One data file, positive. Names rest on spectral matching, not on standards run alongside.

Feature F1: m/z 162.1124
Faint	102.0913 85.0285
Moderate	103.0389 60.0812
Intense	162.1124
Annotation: Ion formula C7H16NO3+; adduct and structure open. Observed at 0.3 min.
Annotated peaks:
- 60.0812 = C3H10N+
- 85.0285 = C4H5O2+ (C3H11NO lost)
- 102.0913 = C5H12NO+ (C2H4O2 lost)
- 103.0389 = C4H7O3+ (C3H9N lost)
- 162.1124 = C7H16NO3+ precursor

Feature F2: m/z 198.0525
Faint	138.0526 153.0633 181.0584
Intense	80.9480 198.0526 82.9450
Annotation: No confident match or formula. Observed at 0.3 min.

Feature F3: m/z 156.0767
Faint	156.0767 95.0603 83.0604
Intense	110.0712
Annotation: Neutral formula C6H9N3O2 ([M+H]+); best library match histidine, SMILES NC(Cc1cnc[nH]1)C(=O)O. Belongs to Organic acids and derivatives / Carboxylic acids and derivatives. Observed at 0.3 min.
Annotated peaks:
- 83.0604 = C4H7N2+ (C2H3NO2 lost)
- 95.0603 = C5H7N2+ (CH3NO2 lost)
- 110.0712 = C5H8N3+ histidine immonium
- 156.0767 = C6H10N3O2+ precursor

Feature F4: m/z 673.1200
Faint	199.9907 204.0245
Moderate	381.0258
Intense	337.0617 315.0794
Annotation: No confident match or formula. Observed at 0.3 min.

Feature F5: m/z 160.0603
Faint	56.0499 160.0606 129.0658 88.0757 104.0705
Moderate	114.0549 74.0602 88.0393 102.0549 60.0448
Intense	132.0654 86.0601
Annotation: Ion formula C6H10NO4+; adduct and structure open. Class: Carboxylic acids and derivatives. Possibly formed in the source. Observed at 0.3 min.
Annotated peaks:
- 56.0499 = C3H6N+
- 60.0448 = C2H6NO+
- 74.0602 = C3H8NO+ (C3H2O3 lost)
- 86.0601 = C4H8NO+ (C2H2O3 lost)
- 88.0393 = C3H6NO2+ (C3H4O2 lost)
- 88.0757 = C4H10NO+ (C2O3 lost)
- 102.0549 = C4H8NO2+ (C2H2O2 lost)
- 104.0705 = C4H10NO2+ (C2O2 lost)
- 114.0549 = C5H8NO2+ (CH2O2 lost)
- 132.0654 = C5H10NO3+ (CO lost)
- 160.0606 = C6H10NO4+ precursor

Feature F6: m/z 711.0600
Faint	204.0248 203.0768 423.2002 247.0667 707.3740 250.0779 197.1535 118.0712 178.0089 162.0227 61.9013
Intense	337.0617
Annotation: No confident match or formula. Observed at 0.4 min.

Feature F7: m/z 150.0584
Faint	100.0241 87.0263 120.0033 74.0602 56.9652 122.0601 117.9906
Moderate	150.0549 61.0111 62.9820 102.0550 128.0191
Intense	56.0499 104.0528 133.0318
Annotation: [M+H]+ of C5H11NO2S. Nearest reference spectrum Methionine, CSCCC(N)C(=O)O; the fit is partial, so an isomer is as likely. (Carboxylic acids and derivatives). Observed at 0.4 min.
Annotated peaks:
- 56.0499 = C3H6N+ (C2H6O2S lost)
- 61.0111 = C2H5S+ (C3H7NO2 lost)
- 74.0602 = C3H8NO+ (C2H4OS lost)
- 87.0263 = C4H7S+ (CH5NO2 lost)
- 102.0550 = C4H8NO2+ (CH4S lost)
- 104.0528 = C4H10NS+ (CH2O2 lost)
- 133.0318 = C5H9O2S+ (NH3 lost)

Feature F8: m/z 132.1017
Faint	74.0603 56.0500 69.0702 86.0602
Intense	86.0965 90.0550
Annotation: Ion formula C6H14NO2+; adduct and structure open. Class: Carboxylic acids and derivatives. Observed at 0.4 min.
Annotated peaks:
- 56.0500 = C3H6N+ (C3H8O2 lost)
- 69.0702 = C5H9+ (CH5NO2 lost)
- 74.0603 = C3H8NO+ (C3H6O lost)
- 86.0602 = C4H8NO+ (C2H6O lost)
- 86.0965 = C5H12N+ (CH2O2 lost)
- 90.0550 = C3H8NO2+ (C3H6 lost)

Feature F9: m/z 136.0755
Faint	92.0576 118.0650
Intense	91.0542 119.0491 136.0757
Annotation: Ion formula C8H10NO+; adduct and structure open. Possibly formed in the source. Observed at 0.4 min.
Annotated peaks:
- 91.0542 = C7H7+ (CH3NO lost)
- 118.0650 = C8H8N+ (H2O lost)
- 119.0491 = C8H7O+ (NH3 lost)
- 136.0757 = C8H10NO+ precursor

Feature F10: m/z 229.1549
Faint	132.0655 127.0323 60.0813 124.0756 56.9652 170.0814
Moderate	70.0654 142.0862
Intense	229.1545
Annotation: Ion formula C11H21N2O3+; adduct and structure open. Class: Carboxylic acids and derivatives. Observed at 0.4 min.
Annotated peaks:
- 60.0813 = C3H10N+
- 70.0654 = C4H8N+
- 124.0756 = C7H10NO+
- 132.0655 = C5H10NO3+ (C6H11N lost)
- 142.0862 = C7H12NO2+ (C4H9NO lost)
- 170.0814 = C8H12NO3+ (C3H9N lost)
- 229.1545 = C11H21N2O3+ precursor
Chance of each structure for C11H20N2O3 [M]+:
- 30% Tmap, CC(C(=O)N1CCCC1C(=O)[O-])[N+](C)(C)C
- 70% something else

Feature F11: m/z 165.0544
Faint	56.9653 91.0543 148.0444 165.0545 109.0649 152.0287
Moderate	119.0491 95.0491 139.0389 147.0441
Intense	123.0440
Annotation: Ion formula C9H9O3+; adduct and structure open. Observed at 0.4 min.
Annotated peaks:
- 91.0543 = C7H7+ (C2H2O3 lost)
- 95.0491 = C6H7O+ (C3H2O2 lost)
- 109.0649 = C7H9O+ (C2O2 lost)
- 119.0491 = C8H7O+ (CH2O2 lost)
- 123.0440 = C7H7O2+ (C2H2O lost)
- 139.0389 = C7H7O3+ (C2H2 lost)
- 147.0441 = C9H7O2+ (H2O lost)
- 165.0545 = C9H9O3+ precursor

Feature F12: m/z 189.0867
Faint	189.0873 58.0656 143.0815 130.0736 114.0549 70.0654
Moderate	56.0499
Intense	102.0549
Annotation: Ion formula C7H13N2O4+; adduct and structure open. Class: Carboxylic acids and derivatives. Observed at 0.4 min.
Annotated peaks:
- 56.0499 = C3H6N+
- 58.0656 = C3H8N+
- 70.0654 = C4H8N+
- 102.0549 = C4H8NO2+ (C3H5NO2 lost)
- 114.0549 = C5H8NO2+ (C2H5NO2 lost)
- 143.0815 = C6H11N2O2+ (CH2O2 lost)
- 189.0873 = C7H13N2O4+ precursor

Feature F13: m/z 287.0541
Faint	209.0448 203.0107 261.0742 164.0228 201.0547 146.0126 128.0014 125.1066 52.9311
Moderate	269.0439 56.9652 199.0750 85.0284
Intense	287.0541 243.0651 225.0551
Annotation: Level 4: C15H11O6+. Observed at 0.4 min.
Annotated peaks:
- 85.0284 = C4H5O2+
- 199.0750 = C13H11O2+ (C2O4 lost)
- 201.0547 = C12H9O3+ (C3H2O3 lost)
- 225.0551 = C14H9O3+ (CH2O3 lost)
- 243.0651 = C14H11O4+ (CO2 lost)
- 269.0439 = C15H9O5+ (H2O lost)
- 287.0541 = C15H11O6+ precursor

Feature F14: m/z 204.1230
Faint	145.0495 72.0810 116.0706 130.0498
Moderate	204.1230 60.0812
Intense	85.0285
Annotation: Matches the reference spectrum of Acetylcarnitine. Formula C9H18NO4, ion [M]+, structure CC(=O)OC(CC(=O)O)C[N+](C)(C)C. (Fatty Acyls). Observed at 0.4 min.
Annotated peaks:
- 60.0812 = C3H10N+ protonated trimethylamine
- 85.0285 = C4H5O2+ acylcarnitine marker
- 145.0495 = C6H9O4+ (C3H9N lost)
- 204.1230 = C9H18NO4+ precursor

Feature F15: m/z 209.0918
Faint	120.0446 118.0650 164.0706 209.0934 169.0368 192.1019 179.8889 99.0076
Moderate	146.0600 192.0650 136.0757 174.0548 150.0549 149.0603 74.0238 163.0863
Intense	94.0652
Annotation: Level 2: Kynurenine | C10H12N2O3 | [M+H]+ | c1ccc(N)c(C(=O)CC(N)C(=O)O)c1. Class: Organic oxygen compounds > Organooxygen compounds. Observed at 0.5 min.
Annotated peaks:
- 74.0238 = C2H4NO2+
- 94.0652 = C6H8N+
- 99.0076 = C4H3O3+
- 118.0650 = C8H8N+ (C2H5NO3 lost)
- 120.0446 = C7H6NO+ (C3H7NO2 lost)
- 136.0757 = C8H10NO+ (C2H3NO2 lost)
- 146.0600 = C9H8NO+ (CH5NO2 lost)
- 150.0549 = C8H8NO2+ (C2H5NO lost)
- 163.0863 = C9H11N2O+ (CH2O2 lost)
- 164.0706 = C9H10NO2+ (CH3NO lost)
- 174.0548 = C10H8NO2+ (H2O + NH3 lost)
- 192.0650 = C10H10NO3+ (NH3 lost)
- 209.0934 = C10H13N2O3+ precursor

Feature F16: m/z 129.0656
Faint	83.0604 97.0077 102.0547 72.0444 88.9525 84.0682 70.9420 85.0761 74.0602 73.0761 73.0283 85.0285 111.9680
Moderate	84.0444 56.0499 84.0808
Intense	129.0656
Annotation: Ion formula C5H9N2O2+; adduct and structure open. Class: Carboxylic acids and derivatives. Observed at 0.6 min.
Annotated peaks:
- 56.0499 = C3H6N+ (C2H3NO2 lost)
- 72.0444 = C3H6NO+ (C2H3NO lost)
- 73.0283 = C3H5O2+ (C2H4N2 lost)
- 73.0761 = C3H9N2+ (C2O2 lost)
- 74.0602 = C3H8NO+ (C2HNO lost)
- 83.0604 = C4H7N2+ (CH2O2 lost)
- 84.0444 = C4H6NO+ (CH3NO lost)
- 85.0285 = C4H5O2+ (CH4N2 lost)
- 85.0761 = C4H9N2+ (CO2 lost)
- 102.0547 = C4H8NO2+ (HCN lost)
- 129.0656 = C5H9N2O2+ precursor

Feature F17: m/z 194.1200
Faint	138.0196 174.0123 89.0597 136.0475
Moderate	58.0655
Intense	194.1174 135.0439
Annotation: Ion C11H16NO2+, likely [M+H]+ of C11H15NO2; structure open. Observed at 0.6 min.
Annotated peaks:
- 58.0655 = C3H8N+
- 135.0439 = C8H7O2+ (C3H9N lost)
- 194.1174 = C11H16NO2+ precursor
Chance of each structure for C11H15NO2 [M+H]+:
- 17% Butyl 4-aminobenzoate, CCCCOC(=O)c1ccc(N)cc1
- 83% something else

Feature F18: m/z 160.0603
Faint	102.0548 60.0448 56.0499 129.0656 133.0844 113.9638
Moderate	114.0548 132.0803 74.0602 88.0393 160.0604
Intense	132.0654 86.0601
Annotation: Ion formula C6H10NO4+; adduct and structure open. Class: Carboxylic acids and derivatives. Possibly formed in the source. Observed at 0.9 min.
Annotated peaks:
- 56.0499 = C3H6N+
- 60.0448 = C2H6NO+
- 74.0602 = C3H8NO+ (C3H2O3 lost)
- 86.0601 = C4H8NO+ (C2H2O3 lost)
- 88.0393 = C3H6NO2+ (C3H4O2 lost)
- 102.0548 = C4H8NO2+ (C2H2O2 lost)
- 114.0548 = C5H8NO2+ (CH2O2 lost)
- 132.0654 = C5H10NO3+ (CO lost)
- 160.0604 = C6H10NO4+ precursor

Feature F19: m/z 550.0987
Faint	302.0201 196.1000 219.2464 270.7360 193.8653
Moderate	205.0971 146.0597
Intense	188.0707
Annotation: No confident match or formula. Observed at 0.9 min.

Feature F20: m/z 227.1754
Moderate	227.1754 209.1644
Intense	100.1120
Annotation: Ion formula C12H23N2O2+; adduct and structure open. Observed at 1.2 min.
Annotated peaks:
- 100.1120 = C6H14N+
- 209.1644 = C12H21N2O+ (H2O lost)
- 227.1754 = C12H23N2O2+ precursor

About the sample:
Organism: Homo sapiens
MS platform: Q Exactive
Run details: clinical group: sleep deprivation; material: blood plasma; method: C18 positive mode Q Exactive; sampling clock time: 17:20; time: Visit2; extract: methanol-water (4:1)
Data set: ONR Primary - Human-Plasma
Accession: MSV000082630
